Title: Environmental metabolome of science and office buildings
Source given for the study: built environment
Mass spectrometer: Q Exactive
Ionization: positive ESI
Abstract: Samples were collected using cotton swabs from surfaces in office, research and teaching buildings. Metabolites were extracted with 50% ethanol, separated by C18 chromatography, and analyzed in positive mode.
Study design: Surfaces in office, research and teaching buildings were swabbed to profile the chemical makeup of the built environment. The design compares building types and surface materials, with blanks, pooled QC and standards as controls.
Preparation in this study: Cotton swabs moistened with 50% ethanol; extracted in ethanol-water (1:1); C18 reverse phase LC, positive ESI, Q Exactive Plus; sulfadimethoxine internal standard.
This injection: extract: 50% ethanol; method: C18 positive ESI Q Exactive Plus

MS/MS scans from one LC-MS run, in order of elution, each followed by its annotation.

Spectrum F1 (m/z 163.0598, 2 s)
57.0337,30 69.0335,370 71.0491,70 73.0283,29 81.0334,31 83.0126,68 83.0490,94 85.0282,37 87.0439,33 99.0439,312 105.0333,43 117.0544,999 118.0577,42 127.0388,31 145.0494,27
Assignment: The ion is C6H11O5+. (p = 0.99).
Peaks: m/z 69.0335 C4H5O+ loss of C2H6O4 | m/z 71.0491 C4H7O+ loss of C2H4O4 | m/z 83.0126 C4H3O2+ loss of C2H8O3 | m/z 83.0490 C5H7O+ loss of CH4O4 | m/z 99.0439 C5H7O2+ loss of CH2O2 + H2O | m/z 117.0544 C5H9O3+ loss of CH2O2

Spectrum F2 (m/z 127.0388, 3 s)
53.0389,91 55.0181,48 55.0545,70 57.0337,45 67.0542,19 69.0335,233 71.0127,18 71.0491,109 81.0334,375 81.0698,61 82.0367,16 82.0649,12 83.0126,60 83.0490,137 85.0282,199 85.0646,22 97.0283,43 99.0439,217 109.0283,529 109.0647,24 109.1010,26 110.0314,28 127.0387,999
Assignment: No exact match. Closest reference: 3,4-dihydroxyphenylglycol, OCC(O)c1ccc(O)c(O)c1 ([M+H-H2O]+ 153.0546), shifted by -26.0157 (-C2H2). That gives C6H7O3+. Treat the relationship as a lead only.
Peaks: m/z 53.0389 C4H5+ loss of C2H2O3 | m/z 55.0545 C4H7+ loss of C2O3 | m/z 57.0337 C3H5O+ loss of C3H2O2 | m/z 69.0335 C4H5O+ loss of C2H2O2 | m/z 71.0491 C4H7O+ loss of C2O2 | m/z 81.0334 C5H5O+ loss of CH2O2 | m/z 83.0126 C4H3O2+ loss of C2H4O | m/z 83.0490 C5H7O+ loss of CO2 | m/z 85.0282 C4H5O2+ loss of C2H2O | m/z 97.0283 C5H5O2+ loss of CH2O | m/z 99.0439 C5H7O2+ loss of CO | m/z 109.0283 C6H5O2+ loss of H2O | m/z 127.0387 C6H7O3+ precursor

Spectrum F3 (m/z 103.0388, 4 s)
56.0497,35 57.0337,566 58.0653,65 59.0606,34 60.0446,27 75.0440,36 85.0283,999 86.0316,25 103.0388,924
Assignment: Best ion formula, uncertain: C4H7O3+. (p = 0.58).
Peaks: m/z 57.0337 C3H5O+ loss of CH2O2 | m/z 85.0283 C4H5O2+ loss of H2O | m/z 103.0388 C4H7O3+ precursor

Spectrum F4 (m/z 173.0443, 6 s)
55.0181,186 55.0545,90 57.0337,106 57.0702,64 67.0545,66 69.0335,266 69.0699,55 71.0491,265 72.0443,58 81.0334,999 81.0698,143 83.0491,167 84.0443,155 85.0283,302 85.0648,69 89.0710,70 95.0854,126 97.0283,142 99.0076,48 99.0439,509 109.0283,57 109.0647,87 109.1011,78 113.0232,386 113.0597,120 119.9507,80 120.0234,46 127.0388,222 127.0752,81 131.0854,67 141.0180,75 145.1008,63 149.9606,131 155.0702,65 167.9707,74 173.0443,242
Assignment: Best ion formula, uncertain: C7H9O5+. (p = 0.87).
Peaks: m/z 55.0181 C3H3O+ loss of C4H6O4 | m/z 55.0545 C4H7+ loss of C3H2O5 | m/z 57.0337 C3H5O+ loss of C4H4O4 | m/z 57.0702 C4H9+ loss of C3O5 | m/z 67.0545 C5H7+ loss of C2H2O5 | m/z 69.0335 C4H5O+ loss of C3H4O4 | m/z 71.0491 C4H7O+ loss of C3H2O4 | m/z 81.0334 C5H5O+ loss of C2H4O4 | m/z 83.0491 C5H7O+ loss of C2H2O4 | m/z 85.0283 C4H5O2+ loss of C3H4O3 | m/z 85.0648 C5H9O+ loss of C2O4 | m/z 97.0283 C5H5O2+ loss of C2H4O3 | m/z 99.0076 C4H3O3+ loss of C3H6O2 | m/z 99.0439 C5H7O2+ loss of C2H2O3 | m/z 109.0283 C6H5O2+ loss of CH2O2 + H2O | m/z 113.0232 C5H5O3+ loss of C2H4O2 | m/z 127.0388 C6H7O3+ loss of CH2O2 | m/z 141.0180 C6H5O4+ loss of CH4O | m/z 173.0443 C7H9O5+ precursor

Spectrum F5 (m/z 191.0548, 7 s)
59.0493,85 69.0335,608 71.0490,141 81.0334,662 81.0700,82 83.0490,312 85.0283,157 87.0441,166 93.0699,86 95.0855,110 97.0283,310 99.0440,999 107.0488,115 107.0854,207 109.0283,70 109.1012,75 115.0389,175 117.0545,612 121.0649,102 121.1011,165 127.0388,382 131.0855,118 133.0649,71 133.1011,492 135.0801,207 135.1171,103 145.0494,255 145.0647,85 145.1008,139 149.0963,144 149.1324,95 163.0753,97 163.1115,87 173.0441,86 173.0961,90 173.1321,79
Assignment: Likely formula C7H10O6 ([M+H]+, ion C7H11O6+). (p = 0.78).
Peaks: m/z 59.0493 C3H7O+ loss of C4H4O5 | m/z 69.0335 C4H5O+ loss of C3H6O5 | m/z 71.0490 C4H7O+ loss of C3H4O5 | m/z 81.0334 C5H5O+ loss of C2H6O5 | m/z 83.0490 C5H7O+ loss of C2H4O5 | m/z 85.0283 C4H5O2+ loss of C3H6O4 | m/z 87.0441 C4H7O2+ loss of C3H4O4 | m/z 97.0283 C5H5O2+ loss of C2H6O4 | m/z 99.0440 C5H7O2+ loss of C2H4O4 | m/z 109.0283 C6H5O2+ loss of CH6O4 | m/z 115.0389 C5H7O3+ loss of C2H4O3 | m/z 117.0545 C5H9O3+ loss of C2H2O3 | m/z 127.0388 C6H7O3+ loss of CH2O2 + H2O | m/z 145.0494 C6H9O4+ loss of CH2O2 | m/z 173.0441 C7H9O5+ loss of H2O
Possible structures for C7H10O6 [M+H]+ (probability): 14% 3-Dehydroquinic acid, O=C1CC(O)(C(=O)O)CC(O)C1O | 3% O=C(O)C1(O)COC2C(O)COC21 | 83% other

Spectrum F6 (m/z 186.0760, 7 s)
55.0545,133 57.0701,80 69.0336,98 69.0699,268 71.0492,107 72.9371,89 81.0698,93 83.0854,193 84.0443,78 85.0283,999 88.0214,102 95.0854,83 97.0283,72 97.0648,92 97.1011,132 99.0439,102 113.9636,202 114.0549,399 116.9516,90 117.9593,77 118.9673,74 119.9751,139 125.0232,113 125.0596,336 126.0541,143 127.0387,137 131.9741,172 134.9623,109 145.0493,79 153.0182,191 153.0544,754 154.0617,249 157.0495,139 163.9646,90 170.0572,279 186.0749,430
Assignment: Best ion formula, uncertain: C8H12NO4+. (p = 0.86).
Peaks: m/z 55.0545 C4H7+ loss of C4H5NO4 | m/z 57.0701 C4H9+ loss of C4H3NO4 | m/z 69.0336 C4H5O+ loss of C4H7NO3 | m/z 69.0699 C5H9+ loss of C3H3NO4 | m/z 71.0492 C4H7O+ loss of C4H5NO3 | m/z 81.0698 C6H9+ loss of C2H3NO4 | m/z 83.0854 C6H11+ loss of C2HNO4 | m/z 84.0443 C4H6NO+ loss of C4H6O3 | m/z 85.0283 C4H5O2+ loss of C4H7NO2 | m/z 95.0854 C7H11+ loss of CHNO4 | m/z 97.0283 C5H5O2+ loss of C3H7NO2 | m/z 97.0648 C6H9O+ loss of C2H3NO3 | m/z 99.0439 C5H7O2+ loss of C3H5NO2 | m/z 114.0549 C5H8NO2+ loss of C3H4O2 | m/z 125.0232 C6H5O3+ loss of C2H7NO | m/z 125.0596 C7H9O2+ loss of CH3NO2 | m/z 126.0541 C6H8NO2+ loss of C2H4O2 | m/z 127.0387 C6H7O3+ loss of C2H5NO | m/z 145.0493 C6H9O4+ loss of C2H3N | m/z 157.0495 C7H9O4+ loss of CH3N | m/z 170.0572 C8H10O4+• | m/z 186.0749 C8H12NO4+ precursor

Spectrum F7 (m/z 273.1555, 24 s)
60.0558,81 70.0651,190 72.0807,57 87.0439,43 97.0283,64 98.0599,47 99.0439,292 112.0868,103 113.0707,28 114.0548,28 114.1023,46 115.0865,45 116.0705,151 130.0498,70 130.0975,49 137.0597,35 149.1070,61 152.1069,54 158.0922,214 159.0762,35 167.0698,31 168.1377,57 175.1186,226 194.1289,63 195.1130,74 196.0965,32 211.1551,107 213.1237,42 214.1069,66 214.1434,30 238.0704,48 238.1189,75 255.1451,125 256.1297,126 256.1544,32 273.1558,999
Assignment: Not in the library, but it fragments like a known compound (CCC=CC(=O)NC(CCCNC(=N)N)C(=O)O) offset by +15.9949 = +O. Likely C11H20N4O4, observed as [M+H]+. The scaffold is a hypothesis.
Peaks: m/z 70.0651 C4H8N+ | m/z 72.0807 C4H10N+ | m/z 87.0439 C4H7O2+ loss of C7H14N4O2 | m/z 98.0599 C5H8NO+ loss of C6H13N3O3 | m/z 99.0439 C5H7O2+ loss of C6H14N4O2 | m/z 112.0868 C5H10N3+ loss of C6H11NO4 | m/z 113.0707 C5H9N2O+ loss of C6H12N2O3 | m/z 114.0548 C5H8NO2+ loss of C6H13N3O2 | m/z 114.1023 C5H12N3+ loss of C6H9NO4 | m/z 115.0865 C5H11N2O+ loss of C6H10N2O3 | m/z 116.0705 C5H10NO2+ loss of C6H11N3O2 | m/z 130.0975 C5H12N3O+ loss of C6H9NO3 | m/z 152.1069 C9H14NO+ loss of C2H7N3O3 | m/z 158.0922 C6H12N3O2+ loss of C5H9NO2 | m/z 159.0762 C6H11N2O3+ loss of C5H10N2O | m/z 175.1186 C6H15N4O2+ loss of C5H6O2 | m/z 194.1289 C10H16N3O+ loss of CH5NO3 | m/z 195.1130 C10H15N2O2+ loss of CH6N2O2 | m/z 213.1237 C10H17N2O3+ loss of CH4N2O | m/z 214.1069 C10H16NO4+ loss of CH5N3 | m/z 255.1451 C11H19N4O3+ loss of H2O | m/z 256.1297 C11H18N3O4+ loss of NH3 | m/z 273.1558 C11H21N4O4+ precursor

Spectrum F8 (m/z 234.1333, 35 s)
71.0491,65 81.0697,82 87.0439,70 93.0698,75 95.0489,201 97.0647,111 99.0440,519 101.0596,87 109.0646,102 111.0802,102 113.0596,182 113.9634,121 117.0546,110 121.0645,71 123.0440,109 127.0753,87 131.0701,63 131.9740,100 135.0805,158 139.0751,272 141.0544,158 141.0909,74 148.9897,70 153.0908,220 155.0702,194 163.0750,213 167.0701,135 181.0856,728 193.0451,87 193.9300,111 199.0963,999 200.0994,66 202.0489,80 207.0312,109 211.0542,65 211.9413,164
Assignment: Likely formula C10H16O5 ([M+NH4]+, ion C10H20NO5+). (p = 0.98).
Peaks: m/z 71.0491 C4H7O+ loss of C6H13NO4 | m/z 81.0697 C6H9+ loss of C4H11NO5 | m/z 87.0439 C4H7O2+ loss of C6H13NO3 | m/z 93.0698 C7H9+ loss of C3H11NO5 | m/z 95.0489 C6H7O+ loss of C4H13NO4 | m/z 97.0647 C6H9O+ loss of C4H11NO4 | m/z 99.0440 C5H7O2+ loss of C5H13NO3 | m/z 101.0596 C5H9O2+ loss of C5H11NO3 | m/z 109.0646 C7H9O+ loss of C3H11NO4 | m/z 111.0802 C7H11O+ loss of C3H9NO4 | m/z 113.0596 C6H9O2+ loss of C4H11NO3 | m/z 117.0546 C5H9O3+ loss of C5H11NO2 | m/z 121.0645 C8H9O+ loss of C2H11NO4 | m/z 123.0440 C7H7O2+ loss of C3H13NO3 | m/z 127.0753 C7H11O2+ loss of C3H9NO3 | m/z 131.0701 C6H11O3+ loss of C4H9NO2 | m/z 135.0805 C9H11O+ loss of CH9NO4 | m/z 139.0751 C8H11O2+ loss of C2H9NO3 | m/z 141.0544 C7H9O3+ loss of C3H11NO2 | m/z 141.0909 C8H13O2+ loss of C2H7NO3 | m/z 153.0908 C9H13O2+ loss of CH7NO3 | m/z 155.0702 C8H11O3+ loss of C2H9NO2 | m/z 163.0750 C10H11O2+ loss of H9NO3 | m/z 167.0701 C9H11O3+ loss of CH9NO2 | m/z 181.0856 C10H13O3+ loss of 2 H2O + NH3 | m/z 199.0963 C10H15O4+ loss of H2O + NH3

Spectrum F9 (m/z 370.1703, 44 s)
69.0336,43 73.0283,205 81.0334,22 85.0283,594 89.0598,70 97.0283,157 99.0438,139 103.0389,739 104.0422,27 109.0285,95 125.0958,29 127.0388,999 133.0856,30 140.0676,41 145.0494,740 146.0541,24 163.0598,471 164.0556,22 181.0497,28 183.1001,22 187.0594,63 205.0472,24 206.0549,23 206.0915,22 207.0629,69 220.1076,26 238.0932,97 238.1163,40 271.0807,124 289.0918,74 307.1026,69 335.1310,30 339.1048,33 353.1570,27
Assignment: Likely formula C14H24O10 ([M+NH4]+, ion C14H28NO10+). (p = 0.98).
Peaks: m/z 69.0336 C4H5O+ | m/z 73.0283 C3H5O2+ | m/z 85.0283 C4H5O2+ | m/z 89.0598 C4H9O2+ | m/z 97.0283 C5H5O2+ | m/z 99.0438 C5H7O2+ | m/z 103.0389 C4H7O3+ | m/z 109.0285 C6H5O2+ | m/z 127.0388 C6H7O3+ | m/z 145.0494 C6H9O4+ | m/z 163.0598 C6H11O5+ | m/z 187.0594 C8H11O5+ loss of C6H17NO5 | m/z 271.0807 C12H15O7+ loss of C2H13NO3 | m/z 289.0918 C12H17O8+ loss of C2H11NO2 | m/z 307.1026 C12H19O9+ loss of C2H9NO
Possible structures for C14H24O10 [M+NH4]+ (probability): 23% CCOC1OC(COC(=O)CC(C)(O)CC(=O)O)C(O)C(O)C1O | 7% CCOC1OC(CO)C(OC(=O)CC(C)(O)CC(=O)O)C(O)C1O | 70% other

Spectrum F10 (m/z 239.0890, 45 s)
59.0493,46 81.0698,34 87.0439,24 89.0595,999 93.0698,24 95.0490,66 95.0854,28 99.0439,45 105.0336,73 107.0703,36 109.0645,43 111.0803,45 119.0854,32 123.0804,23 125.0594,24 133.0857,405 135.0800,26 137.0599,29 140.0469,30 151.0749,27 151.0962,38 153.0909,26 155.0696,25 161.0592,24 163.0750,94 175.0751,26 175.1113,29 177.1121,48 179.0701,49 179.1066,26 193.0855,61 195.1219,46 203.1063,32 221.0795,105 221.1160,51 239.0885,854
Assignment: Likely formula C10H16O5 ([M+Na]+, ion C10H16NaO5+). (p = 0.91).
Peaks: m/z 59.0493 C3H7O+ loss of C7H9NaO4 | m/z 89.0595 C4H9O2+ loss of C6H7NaO3 | m/z 95.0490 C6H7O+ loss of C4H9NaO4 | m/z 99.0439 C5H7O2+ loss of C5H9NaO3 | m/z 105.0336 C7H5O+ loss of C3H11NaO4 | m/z 109.0645 C7H9O+ loss of C3H7NaO4 | m/z 111.0803 C7H11O+ loss of C3H5NaO4 | m/z 133.0857 C6H13O3+ loss of C4H3NaO2 | m/z 163.0750 C10H11O2+ loss of H5NaO3 | m/z 179.0701 C10H11O3+ loss of H5NaO2 | m/z 239.0885 C10H16NaO5+ precursor

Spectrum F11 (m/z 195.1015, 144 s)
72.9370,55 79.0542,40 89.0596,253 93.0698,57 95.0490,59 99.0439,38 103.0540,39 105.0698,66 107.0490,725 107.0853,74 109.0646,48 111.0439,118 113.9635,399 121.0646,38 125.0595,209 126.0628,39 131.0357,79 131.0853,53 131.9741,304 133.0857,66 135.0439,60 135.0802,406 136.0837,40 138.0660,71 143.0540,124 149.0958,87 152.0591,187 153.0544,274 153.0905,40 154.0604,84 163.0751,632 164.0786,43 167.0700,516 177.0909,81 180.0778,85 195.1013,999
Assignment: The ion is C11H15O3+. (p = 1.00).
Peaks: m/z 79.0542 C6H7+ loss of C5H8O3 | m/z 93.0698 C7H9+ loss of C4H6O3 | m/z 95.0490 C6H7O+ loss of C5H8O2 | m/z 99.0439 C5H7O2+ loss of C6H8O | m/z 103.0540 C8H7+ loss of C3H8O3 | m/z 105.0698 C8H9+ loss of C3H6O3 | m/z 107.0490 C7H7O+ loss of C4H8O2 | m/z 107.0853 C8H11+ loss of C3H4O3 | m/z 109.0646 C7H9O+ loss of C4H6O2 | m/z 111.0439 C6H7O2+ loss of C5H8O | m/z 121.0646 C8H9O+ loss of C3H6O2 | m/z 125.0595 C7H9O2+ loss of C4H6O | m/z 131.0853 C10H11+ loss of CH2O2 + H2O | m/z 135.0439 C8H7O2+ loss of C3H8O | m/z 135.0802 C9H11O+ loss of C2H4O2 | m/z 149.0958 C10H13O+ loss of CH2O2 | m/z 153.0544 C8H9O3+ loss of C3H6 | m/z 153.0905 C9H13O2+ loss of C2H2O | m/z 163.0751 C10H11O2+ loss of CH4O | m/z 167.0700 C9H11O3+ loss of C2H4 | m/z 177.0909 C11H13O2+ loss of H2O | m/z 180.0778 C10H12O3+• | m/z 195.1013 C11H15O3+ precursor

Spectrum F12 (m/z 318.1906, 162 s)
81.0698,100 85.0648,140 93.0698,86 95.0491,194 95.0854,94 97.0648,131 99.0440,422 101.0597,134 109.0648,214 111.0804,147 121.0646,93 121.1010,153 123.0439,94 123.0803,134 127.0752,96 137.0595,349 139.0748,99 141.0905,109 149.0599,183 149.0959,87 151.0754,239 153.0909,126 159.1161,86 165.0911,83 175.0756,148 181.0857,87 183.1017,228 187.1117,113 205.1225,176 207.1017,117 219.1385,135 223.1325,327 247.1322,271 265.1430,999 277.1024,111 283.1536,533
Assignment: Likely formula C15H24O6 ([M+NH4]+, ion C15H28NO6+). (p = 0.97).
Peaks: m/z 81.0698 C6H9+ | m/z 85.0648 C5H9O+ | m/z 93.0698 C7H9+ | m/z 95.0491 C6H7O+ | m/z 95.0854 C7H11+ | m/z 97.0648 C6H9O+ | m/z 99.0440 C5H7O2+ | m/z 101.0597 C5H9O2+ | m/z 109.0648 C7H9O+ | m/z 111.0804 C7H11O+ | m/z 121.0646 C8H9O+ loss of C7H19NO5 | m/z 123.0439 C7H7O2+ loss of C8H21NO4 | m/z 127.0752 C7H11O2+ loss of C8H17NO4 | m/z 137.0595 C8H9O2+ loss of C7H19NO4 | m/z 139.0748 C8H11O2+ loss of C7H17NO4 | m/z 141.0905 C8H13O2+ loss of C7H15NO4 | m/z 149.0599 C9H9O2+ loss of C6H19NO4 | m/z 149.0959 C10H13O+ loss of C5H15NO5 | m/z 151.0754 C9H11O2+ loss of C6H17NO4 | m/z 153.0909 C9H13O2+ loss of C6H15NO4 | m/z 159.1161 C12H15+ loss of C3H13NO6 | m/z 165.0911 C10H13O2+ loss of C5H15NO4 | m/z 183.1017 C10H15O3+ loss of C5H13NO3 | m/z 187.1117 C13H15O+ loss of C2H13NO5 | m/z 205.1225 C13H17O2+ loss of C2H11NO4 | m/z 207.1017 C12H15O3+ loss of C3H13NO3 | m/z 219.1385 C14H19O2+ loss of CH9NO4 | m/z 223.1325 C13H19O3+ loss of C2H9NO3 | m/z 247.1322 C15H19O3+ loss of H9NO3 | m/z 265.1430 C15H21O4+ loss of 2 H2O + NH3 | m/z 283.1536 C15H23O5+ loss of H2O + NH3

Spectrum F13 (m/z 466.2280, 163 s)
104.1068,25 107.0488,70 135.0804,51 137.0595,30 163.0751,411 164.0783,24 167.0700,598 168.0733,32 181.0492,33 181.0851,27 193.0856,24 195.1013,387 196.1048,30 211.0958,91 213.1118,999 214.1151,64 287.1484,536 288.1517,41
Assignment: Likely formula C20H32O11 ([M+NH4]+, ion C20H36NO11+). (p = 1.00).
Peaks: m/z 107.0488 C7H7O+ | m/z 135.0804 C9H11O+ | m/z 163.0751 C10H11O2+ | m/z 167.0700 C9H11O3+ | m/z 195.1013 C11H15O3+ | m/z 211.0958 C11H15O4+ | m/z 213.1118 C11H17O4+ | m/z 287.1484 C14H23O6+ loss of C6H13NO5
Possible structures for C20H32O11 [M+NH4]+ (probability): 14% COc1cc(CCCO)cc(OC)c1OC(CO)COC1OC(CO)C(O)C(O)C1O (in silico) | 6% COc1cc(OC(CO)COC2OC(CO)C(O)C(O)C2O)c(OC)cc1CCCO | 80% other

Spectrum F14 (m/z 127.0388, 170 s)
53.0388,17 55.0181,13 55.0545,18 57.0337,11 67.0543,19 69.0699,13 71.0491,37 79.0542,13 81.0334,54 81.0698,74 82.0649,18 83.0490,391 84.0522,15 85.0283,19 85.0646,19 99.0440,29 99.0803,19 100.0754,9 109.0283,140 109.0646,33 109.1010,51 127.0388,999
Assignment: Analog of 3-Furoic acid (O=C(O)c1ccoc1); mass difference +14.0157, +CH2. That gives C6H6O3 ([M+H]+). Suggests one more CH2 (methylated form or homolog). The link is tentative.
Peaks: m/z 57.0337 C3H5O+ loss of C3H2O2 | m/z 71.0491 C4H7O+ loss of C2O2 | m/z 83.0490 C5H7O+ loss of CO2 | m/z 109.0283 C6H5O2+ loss of H2O | m/z 127.0388 C6H7O3+ precursor

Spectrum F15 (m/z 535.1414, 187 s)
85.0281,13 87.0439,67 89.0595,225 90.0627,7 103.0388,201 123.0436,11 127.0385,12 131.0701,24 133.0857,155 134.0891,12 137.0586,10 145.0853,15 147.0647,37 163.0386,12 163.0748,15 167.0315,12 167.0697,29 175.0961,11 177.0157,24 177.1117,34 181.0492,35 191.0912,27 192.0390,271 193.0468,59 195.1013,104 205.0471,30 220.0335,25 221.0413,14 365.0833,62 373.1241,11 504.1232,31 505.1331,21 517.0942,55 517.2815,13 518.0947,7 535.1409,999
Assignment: Likely formula C23H28O13 ([M+Na]+, ion C23H28NaO13+). (p = 0.96).
Peaks: m/z 85.0281 C4H5O2+ | m/z 87.0439 C4H7O2+ | m/z 89.0595 C4H9O2+ | m/z 103.0388 C4H7O3+ | m/z 123.0436 C7H7O2+ | m/z 127.0385 C6H7O3+ | m/z 131.0701 C6H11O3+ | m/z 133.0857 C6H13O3+ | m/z 145.0853 C7H13O3+ | m/z 147.0647 C6H11O4+ | m/z 163.0386 C9H7O3+ | m/z 163.0748 C10H11O2+ | m/z 167.0315 C6H8NaO4+ | m/z 167.0697 C9H11O3+ | m/z 175.0961 C8H15O4+ | m/z 177.0157 C7H6NaO4+ | m/z 177.1117 C8H17O4+ | m/z 181.0492 C9H9O4+ | m/z 191.0912 C8H15O5+ | m/z 192.0390 C8H9NaO4+• | m/z 193.0468 C8H10NaO4+ | m/z 195.1013 C11H15O3+ | m/z 205.0471 C9H10NaO4+ | m/z 221.0413 C9H10NaO5+ | m/z 365.0833 C15H18NaO9+ loss of C8H10O4 | m/z 373.1241 C18H22NaO7+ loss of C5H6O6 | m/z 504.1232 C22H25NaO12+• | m/z 535.1409 C23H28NaO13+ precursor
Possible structures for C23H28O13 [M+Na]+ (probability): 15% COc1cc(OC2OC(COC(=O)c3cc(OC)c(O)c(OC)c3)C(O)C(O)C2O)cc(OC)c1O (in silico) | 13% COc1cc(C(=O)OCC2OC(Oc3c(OC)cc(O)cc3OC)C(O)C(O)C2O)cc(OC)c1O | 9% COc1cc(C(=O)OCC2OC(Oc3cc(O)c(OC)c(OC)c3)C(O)C(O)C2O)cc(OC)c1O | 63% other

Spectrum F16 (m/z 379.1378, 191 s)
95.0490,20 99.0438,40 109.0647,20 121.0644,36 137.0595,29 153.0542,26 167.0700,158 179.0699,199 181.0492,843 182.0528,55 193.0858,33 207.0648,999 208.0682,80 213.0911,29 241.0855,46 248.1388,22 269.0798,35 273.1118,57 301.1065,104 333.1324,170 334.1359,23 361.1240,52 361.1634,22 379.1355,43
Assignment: Likely formula C19H22O8 ([M+H]+, ion C19H23O8+). (p = 0.95).
Peaks: m/z 99.0438 C5H7O2+ | m/z 167.0700 C9H11O3+ | m/z 179.0699 C10H11O3+ | m/z 181.0492 C9H9O4+ loss of C10H14O4 | m/z 207.0648 C11H11O4+ loss of C8H12O4 | m/z 241.0855 C15H13O3+ loss of C4H10O5 | m/z 273.1118 C16H17O4+ loss of C3H6O4 | m/z 301.1065 C17H17O5+ loss of C2H6O3 | m/z 333.1324 C18H21O6+ loss of CH2O2 | m/z 379.1355 C19H23O8+ precursor
Possible structures for C19H22O8 [M+H]+ (probability): 16% COc1cc(C(=O)C(CO)c2cc(OC)c(O)c(OC)c2)cc(OC)c1O | 7% COc1cc(C(=O)C(CO)Oc2c(OC)cccc2OC)cc(OC)c1O | 77% other

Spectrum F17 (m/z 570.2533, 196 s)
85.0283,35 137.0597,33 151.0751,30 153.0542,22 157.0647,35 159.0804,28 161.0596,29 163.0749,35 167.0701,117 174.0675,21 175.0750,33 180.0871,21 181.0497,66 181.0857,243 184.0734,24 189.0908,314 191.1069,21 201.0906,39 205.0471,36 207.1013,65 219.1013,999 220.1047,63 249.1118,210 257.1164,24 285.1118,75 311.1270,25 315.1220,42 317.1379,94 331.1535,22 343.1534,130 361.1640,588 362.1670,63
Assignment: Likely formula C27H36O12 ([M+NH4]+, ion C27H40NO12+). (p = 0.94).
Peaks: m/z 167.0701 C9H11O3+ | m/z 181.0497 C9H9O4+ | m/z 181.0857 C10H13O3+ | m/z 189.0908 C12H13O2+ | m/z 207.1013 C12H15O3+ | m/z 219.1013 C13H15O3+ | m/z 249.1118 C14H17O4+ | m/z 285.1118 C17H17O4+ | m/z 315.1220 C18H19O5+ | m/z 317.1379 C18H21O5+ | m/z 343.1534 C20H23O5+ | m/z 361.1640 C20H25O6+

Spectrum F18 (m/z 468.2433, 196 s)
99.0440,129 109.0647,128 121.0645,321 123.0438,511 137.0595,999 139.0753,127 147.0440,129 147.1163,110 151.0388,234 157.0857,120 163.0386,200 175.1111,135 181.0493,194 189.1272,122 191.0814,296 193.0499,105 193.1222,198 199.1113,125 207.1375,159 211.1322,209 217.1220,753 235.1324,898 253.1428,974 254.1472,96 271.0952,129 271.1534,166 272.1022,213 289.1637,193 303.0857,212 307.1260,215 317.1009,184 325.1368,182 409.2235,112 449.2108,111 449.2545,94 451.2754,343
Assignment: The ion is C20H38NO11+. (p = 1.00).
Peaks: m/z 99.0440 C5H7O2+ | m/z 109.0647 C7H9O+ | m/z 121.0645 C8H9O+ | m/z 123.0438 C7H7O2+ | m/z 137.0595 C8H9O2+ | m/z 139.0753 C8H11O2+ | m/z 147.0440 C9H7O2+ | m/z 147.1163 C11H15+ | m/z 151.0388 C8H7O3+ | m/z 157.0857 C8H13O3+ | m/z 163.0386 C9H7O3+ | m/z 175.1111 C12H15O+ | m/z 181.0493 C9H9O4+ | m/z 189.1272 C13H17O+ | m/z 193.0499 C10H9O4+ | m/z 193.1222 C12H17O2+ | m/z 199.1113 C14H15O+ | m/z 207.1375 C13H19O2+ | m/z 211.1322 C12H19O3+ | m/z 217.1220 C14H17O2+ | m/z 235.1324 C14H19O3+ | m/z 253.1428 C14H21O4+ | m/z 271.1534 C14H23O5+ loss of C6H15NO6 | m/z 289.1637 C14H25O6+ loss of C6H13NO5
